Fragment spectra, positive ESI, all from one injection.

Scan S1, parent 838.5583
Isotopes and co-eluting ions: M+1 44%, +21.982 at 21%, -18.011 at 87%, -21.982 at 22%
86.097 49 C5H12N+
184.073 999 C5H15NO4P+
Interpretation: Composition C46H81NO10P+; not identified further. Likely class: Glycerophospholipids. Retention 326 s. Collision energy 25.

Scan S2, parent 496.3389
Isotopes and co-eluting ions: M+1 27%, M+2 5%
86.097 55 C5H12N+
104.107 687 C5H14NO+
184.073 999 C5H15NO4P+
478.328 142 C24H49NO6P+ loss of H2O
496.339 392 C24H51NO7P+ precursor
Interpretation: [M+H]+ of LPC 16:0, C24H50NO7P (rule-based lipid annotation). Retention 327 s. Collision energy 25.

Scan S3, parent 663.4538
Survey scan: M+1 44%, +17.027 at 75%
301.219 32
439.202 220
495.265 999 C30H40O4P+
551.327 677 C34H48O4P+
607.390 414 C38H56O4P+ loss of C4H8
663.454 179 C42H64O4P+ precursor
Interpretation: [M+H]+, C42H63O4P, CC(C)(C)c1ccc(OP(=O)(Oc2ccc(C(C)(C)C)cc2C(C)(C)C)Oc2ccc(C(C)(C)C)cc2C(C)(C)C)c(C(C)(C)C)c1, Tris(2,4-di-tert-butylphenyl)phosphate [level 2]. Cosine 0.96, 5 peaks. Retention 329 s. Collision energy 25.

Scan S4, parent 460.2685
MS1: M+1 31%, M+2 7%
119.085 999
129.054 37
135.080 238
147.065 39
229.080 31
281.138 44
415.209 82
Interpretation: Unassigned. Retention 320 s. Collision energy 25.

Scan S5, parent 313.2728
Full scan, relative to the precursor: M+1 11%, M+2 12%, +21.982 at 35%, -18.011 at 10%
81.070 99 C6H9+
83.086 91 C6H11+
85.101 100 C6H13+
95.086 159 C7H11+
97.101 62 C7H13+
109.101 113 C8H13+
121.101 50 C9H13+
123.117 45 C9H15+
144.946 43
151.148 47 C11H19+
217.196 49 C16H25+ loss of C3H12O3
251.261 40
257.247 63 C16H33O2+ loss of C3H4O
271.227 183 C16H31O3+ loss of C3H6
301.243 82
313.273 999 C19H37O3+ precursor
Interpretation: Composition C19H37O3+; not identified further. Possibly formed in the source. Retention 321 s. Collision energy 25.

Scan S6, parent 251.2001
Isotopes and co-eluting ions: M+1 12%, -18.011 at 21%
93.070 256 C7H9+
95.086 277 C7H11+
98.984 154
107.086 221 C8H11+
109.101 216 C8H13+
113.096 220 C7H13O+
119.085 152 C9H11+
121.101 321 C9H13+
133.101 158 C10H13+
135.080 140 C9H11O+
135.117 154 C10H15+
149.097 171 C10H13O+
167.144 132 C11H19O+ loss of C5H8O
191.179 144 C14H23+ loss of C2H4O2
215.179 256
233.190 245 C16H25O+ loss of H2O
241.987 173
251.201 999 C16H27O2+ precursor
Interpretation: Composition C16H27O2+; not identified further. Retention 325 s. Collision energy 25.

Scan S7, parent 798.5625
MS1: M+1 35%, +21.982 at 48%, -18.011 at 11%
86.097 41 C5H12N+
184.073 999 C5H15NO4P+
798.568 93 C44H81NO9P+ precursor
Interpretation: Lipid PC 36:4;O (C44H80NO9P, [M+H]+); chains and positions are not fixed. Retention 322 s. Collision energy 25.

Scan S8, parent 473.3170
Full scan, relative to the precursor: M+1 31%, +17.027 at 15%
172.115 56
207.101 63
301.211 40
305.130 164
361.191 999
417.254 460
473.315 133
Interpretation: Not annotated. Retention 319 s. Collision energy 25.

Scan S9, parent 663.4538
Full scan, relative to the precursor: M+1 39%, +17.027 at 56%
439.203 198 C26H32O4P+
495.265 999 C30H40O4P+
551.327 740 C34H48O4P+
607.391 433 C38H56O4P+ loss of C4H8
663.451 192 C42H64O4P+ precursor
Interpretation: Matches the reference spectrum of Tris(2,4-di-tert-butylphenyl)phosphate. Formula C42H63O4P, ion [M+H]+, structure CC(C)(C)c1ccc(OP(=O)(Oc2ccc(C(C)(C)C)cc2C(C)(C)C)Oc2ccc(C(C)(C)C)cc2C(C)(C)C)c(C(C)(C)C)c1. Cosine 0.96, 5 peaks. Retention 322 s. Collision energy 25.

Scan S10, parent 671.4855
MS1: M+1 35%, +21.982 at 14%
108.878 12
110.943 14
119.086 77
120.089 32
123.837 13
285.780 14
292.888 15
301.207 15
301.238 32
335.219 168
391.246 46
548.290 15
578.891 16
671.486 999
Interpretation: No confident match or formula. Retention 322 s. Collision energy 25.

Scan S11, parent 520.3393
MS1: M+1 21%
89.060 31
104.107 99 C5H14NO+
133.086 33
184.073 999 C5H15NO4P+
264.268 35
502.328 31
520.338 89 C26H51NO7P+ precursor
Interpretation: lysophosphatidylcholine; LPC 18:2; C26H50NO7P; [M+H]+. Retention 326 s. Collision energy 25.

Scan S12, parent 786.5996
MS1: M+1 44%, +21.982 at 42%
86.097 46 C5H12N+
184.073 999 C5H15NO4P+
786.609 53 C44H85NO8P+ precursor
Interpretation: [M+H]+ of PC 36:2, C44H84NO8P (rule-based lipid annotation). Retention 319 s. Collision energy 25.

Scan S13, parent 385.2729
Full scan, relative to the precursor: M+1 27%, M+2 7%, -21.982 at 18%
79.055 379 C6H7+
81.070 320 C6H9+
91.055 388 C7H7+
93.070 444 C7H9+
95.086 280 C7H11+
105.070 274 C8H9+
107.086 211 C8H11+
109.101 87 C8H13+
117.070 140 C9H9+
119.086 266 C9H11+
121.101 123 C9H13+
131.085 207 C10H11+
133.101 163 C10H13+
145.101 133 C11H13+
147.117 75 C11H15+
159.117 82 C12H15+
171.116 69 C13H15+
385.273 999 C25H37O3+ precursor
Interpretation: Composition C25H37O3+; not identified further. Retention 329 s. Collision energy 25.

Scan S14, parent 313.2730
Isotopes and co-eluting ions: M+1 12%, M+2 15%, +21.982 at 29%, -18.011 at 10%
81.070 115 C6H9+
83.086 44 C6H11+
85.102 87 C6H13+
95.086 178 C7H11+
97.101 57 C7H13+
109.101 97 C8H13+
110.932 44
121.101 43 C9H13+
123.117 68 C9H15+
137.132 46 C10H17+
207.208 45
217.195 71 C16H25+ loss of C3H12O3
239.235 55
271.225 138
301.231 60
313.273 999 C19H37O3+ precursor
Interpretation: Composition C19H37O3+; not identified further. Possibly formed in the source. Retention 328 s. Collision energy 25.

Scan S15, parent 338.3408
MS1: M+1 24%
81.070 150 C6H9+
83.086 158 C6H11+
95.086 155 C7H11+
97.101 218 C7H13+
100.076 76 C5H10NO+
109.101 125 C8H13+
111.117 132 C8H15+
114.091 99 C6H12NO+
121.101 129 C9H13+
128.106 77
135.117 132 C10H15+
149.132 91 C11H17+
243.063 72
301.223 123
301.256 71
303.304 132 C22H39+ loss of H2O + NH3
321.314 207
338.340 999 C22H44NO+ precursor
Interpretation: Ion C22H44NO+, likely [M+H]+ of C22H43NO; structure open. Retention 327 s. Collision energy 25.

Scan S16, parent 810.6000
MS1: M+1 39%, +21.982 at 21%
86.097 39
184.073 999 C5H15NO4P+
810.607 73 C46H85NO8P+ precursor
Interpretation: Level 3: PC 38:4 | C46H84NO8P | [M+H]+. Retention 320 s. Collision energy 25.

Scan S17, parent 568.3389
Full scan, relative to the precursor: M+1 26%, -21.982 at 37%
86.097 39
104.107 64 C5H14NO+
184.073 999 C5H15NO4P+
568.342 45 C30H51NO7P+ precursor
Interpretation: [M+H]+ of LPC 22:6, C30H50NO7P (rule-based lipid annotation). Retention 321 s. Collision energy 25.

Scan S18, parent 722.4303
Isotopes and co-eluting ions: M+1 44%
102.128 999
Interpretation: Not annotated. Retention 326 s. Collision energy 25.

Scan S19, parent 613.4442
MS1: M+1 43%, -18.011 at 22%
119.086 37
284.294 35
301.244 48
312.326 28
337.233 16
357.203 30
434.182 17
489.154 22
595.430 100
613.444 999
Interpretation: Not annotated. Retention 325 s. Collision energy 25.

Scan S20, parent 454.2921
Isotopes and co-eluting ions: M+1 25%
102.128 57 C6H16N+
131.899 49
144.907 49
168.062 46
274.093 49
282.276 59
301.226 82
313.273 999
324.178 92
325.182 179
393.239 44
Interpretation: lysophosphatidylethanolamine; LPE 16:0; C21H44NO7P; [M+H]+. Retention 324 s. Collision energy 25.

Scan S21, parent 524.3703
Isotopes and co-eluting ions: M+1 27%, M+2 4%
86.097 58 C5H12N+
104.107 727 C5H14NO+
184.073 999 C5H15NO4P+
506.359 146 C26H53NO6P+ loss of H2O
524.370 461 C26H55NO7P+ precursor
Interpretation: Lipid: LPC 18:0 (C26H54NO7P, [M+H]+). Retention 320 s. Collision energy 25.

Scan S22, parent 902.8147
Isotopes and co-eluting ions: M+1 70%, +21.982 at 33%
81.070 111 C6H9+
93.071 53 C7H9+
95.086 115 C7H11+
109.102 68 C8H13+
184.073 176
246.180 50
293.213 65
301.234 163
445.019 52
446.447 55
516.383 52
575.503 75 C37H67O4+
601.516 196
602.518 124 C38H68NO4+
603.533 999
604.536 148
605.544 201
785.463 64
Interpretation: Level 3: TG 54:3 | C57H104O6 | [M+NH4]+. Retention 322 s. Collision energy 25.

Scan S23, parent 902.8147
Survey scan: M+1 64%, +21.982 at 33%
81.070 86 C6H9+
83.086 95 C6H11+
95.086 173 C7H11+
97.102 85 C7H13+
109.101 56 C8H13+
137.132 54 C10H17+
184.073 174
226.757 90
265.253 57 C18H33O+
293.209 77
301.227 104
339.288 58
601.513 127
602.517 86 C38H68NO4+
603.534 999 C39H71O4+
604.539 82
605.549 215
622.488 84
Interpretation: Lipid: TG 54:3 (C57H104O6, [M+NH4]+). Retention 329 s. Collision energy 25.

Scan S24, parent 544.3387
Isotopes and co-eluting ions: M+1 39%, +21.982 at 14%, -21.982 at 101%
86.097 48 C5H12N+
104.107 87 C5H14NO+
184.073 999 C5H15NO4P+
301.232 49
485.263 38
544.339 63 C28H51NO7P+ precursor
Interpretation: LPC 20:4, C28H50NO7P, [M+H]+; lysophosphatidylcholine by its class-specific fragments. Retention 326 s. Collision energy 25.

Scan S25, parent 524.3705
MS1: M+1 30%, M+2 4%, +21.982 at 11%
86.097 62 C5H12N+
104.107 808 C5H14NO+
184.073 999 C5H15NO4P+
341.304 37
506.359 147
524.370 478 C26H55NO7P+ precursor
Interpretation: lysophosphatidylcholine; LPC 18:0; C26H54NO7P; [M+H]+. Branching and the place of the chain on the backbone are not determined. Retention 327 s. Collision energy 25.

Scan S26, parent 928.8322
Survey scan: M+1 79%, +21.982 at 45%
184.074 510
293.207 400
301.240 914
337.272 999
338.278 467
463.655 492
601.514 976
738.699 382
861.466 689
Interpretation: Unassigned. Retention 325 s. Collision energy 25.

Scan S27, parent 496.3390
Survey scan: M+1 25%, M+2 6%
86.097 50 C5H12N+
104.107 738 C5H14NO+
184.073 999 C5H15NO4P+
313.273 33
478.328 141 C24H49NO6P+ loss of H2O
496.339 420 C24H51NO7P+ precursor
Interpretation: [M+H]+ of LPC 16:0, C24H50NO7P (rule-based lipid annotation). Retention 320 s. Collision energy 25.

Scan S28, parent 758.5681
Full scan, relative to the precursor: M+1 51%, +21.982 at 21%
86.097 34
184.073 999 C5H15NO4P+
758.577 40 C42H81NO8P+ precursor
Interpretation: phosphatidylcholine; PC 34:2; C42H80NO8P; [M+H]+. Sum composition; the individual chains are not resolved. Retention 325 s. Collision energy 25.

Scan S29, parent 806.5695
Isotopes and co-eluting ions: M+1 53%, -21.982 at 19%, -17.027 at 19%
86.097 47 C5H12N+
184.073 999 C5H15NO4P+
806.573 41 C46H81NO8P+ precursor
Interpretation: PC 38:6, C46H80NO8P, [M+H]+; phosphatidylcholine by its class-specific fragments. Retention 324 s. Collision energy 25.

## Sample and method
Source: Mus musculus
Acquired on: Thermo Q Exactive Plus Orbitrap
Time: 3 h NAC
Material: liver
Method: positive mode, reversed phase C18
Genotype: wild type
Treatment: 24 h fasting then N-acetylcysteine
Sample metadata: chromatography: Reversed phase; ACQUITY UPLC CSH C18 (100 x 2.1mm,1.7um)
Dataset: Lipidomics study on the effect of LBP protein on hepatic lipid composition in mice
